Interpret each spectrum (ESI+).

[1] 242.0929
81.0447:81 C4H5N2+
95.0604:34 C5H7N2+
120.0556:26 C6H6N3+
123.0442:55 C7H7O2+
148.0395:31 C8H6NO2+ loss of C5H6N2
162.0554:33 C9H8NO2+ loss of C4H4N2
169.0764:100 C11H9N2+ loss of C2H3NO2
170.0604:34 C11H8NO+ loss of C2H4N2O
174.0555:24 C10H8NO2+ loss of C3H4N2
196.0874:93 C12H10N3+ loss of CH2O2
197.0714:68 C12H9N2O+ loss of CH3NO
215.0825:39
224.0828:43
242.0933:68 C13H12N3O2+ (precursor)
Annotation?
Ion C13H12N3O2+, likely [M+H]+ of C13H11N3O2; structure open. Elutes at 3.6 min.
Candidates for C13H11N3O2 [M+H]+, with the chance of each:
Oc1cc2[nH]cc(C=Cc3cnc[nH]3)c2cc1O (in silico) 0.14
1-pyrazin-2-yl-3,4-dihydroisoquinoline-6,7-diol, Oc1cc2c(cc1O)C(c1cnccn1)=NCC2 0.07
Oc1cc2c(cc1O)C(C=Cc1cnc[nH]1)=NC2 (in silico) 0.03
Oc1cc2[nH]c3c(c2cc1O)CCc1cn[nH]c1-3 (in silico) 0.03
something else 0.73

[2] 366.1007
107.0491:100 C7H7O+
115.0542:3
119.0490:3
137.0597:15 C8H9O2+
143.0491:8 C10H7O+
145.0647:15 C10H9O+
151.0753:22 C9H11O2+
163.0753:4 C10H11O2+
175.0754:30 C11H11O2+
187.0060:3
209.0961:9 C15H13O+
237.0909:25 C16H13O2+
269.1170:56 C17H17O3+ loss of H3NO3S
286.1436:5 C17H20NO3+ loss of SO3
Identity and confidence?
Composition C17H20NO6S+; not identified further. Class: Isoquinolines and derivatives. Elutes at 3.6 min.

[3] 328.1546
107.0491:13 C7H7O+
121.0648:4
148.0519:2
166.1230:3
176.0470:2
190.0865:4
206.0815:21 C11H12NO3+
207.0895:5
221.1052:100 C12H15NO3+•
222.1130:23 C12H16NO3+
Identity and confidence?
Composition C19H22NO4+; not identified further. Elutes at 3.5 min.

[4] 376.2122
123.0440:55 C7H7O2+
137.0598:65 C8H9O2+
139.0390:15 C7H7O3+
151.0756:15 C9H11O2+
161.0597:19 C10H9O2+
164.0832:33 C10H12O2+•
165.0910:18 C10H13O2+
174.0678:23 C11H10O2+•
179.1069:100 C11H15O2+
189.0911:49 C12H13O2+
193.0858:7 C11H13O3+
268.1097:10
284.1047:84
299.1281:69 C18H19O4+ loss of C3H11NO
What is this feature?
Composition C21H30NO5+; not identified further. Elutes at 3.6 min.

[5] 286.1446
91.0540:7 C7H7+ benzyl/tropylium
95.0490:3 C6H7O+ (piece *c1ccc(O)cc1)
107.0490:100 C7H7O+ hydroxybenzyl
115.0540:4 C9H7+
119.0491:8
131.0488:3 C9H7O+
137.0598:9 C8H9O2+
143.0493:9 C10H7O+
145.0647:8 C10H9O+
151.0755:20 C9H11O2+
175.0755:12 C11H11O2+
209.0966:5 C15H13O+ loss of C2H7NO2
237.0915:6 C16H13O2+ loss of CH7NO
269.1177:2 C17H17O3+ loss of NH3
Annotation?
[M+H]+, C17H19NO3, COc1cc2c(cc1O)C(Cc1ccc(O)cc1)NCC2, Coclaurine [level 2]. (Organoheterocyclic compounds / Isoquinolines and derivatives). Elutes at 3.6 min.

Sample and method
Source: Piper
Instrument: Orbitrap ID-X
Preparation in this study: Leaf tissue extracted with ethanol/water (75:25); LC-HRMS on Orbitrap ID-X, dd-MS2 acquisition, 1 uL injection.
Extract: ethanol/water 75:25
Method: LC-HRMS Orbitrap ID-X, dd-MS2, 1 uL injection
Material: leaf
Study: Piper Plants LC-HRMS Screening
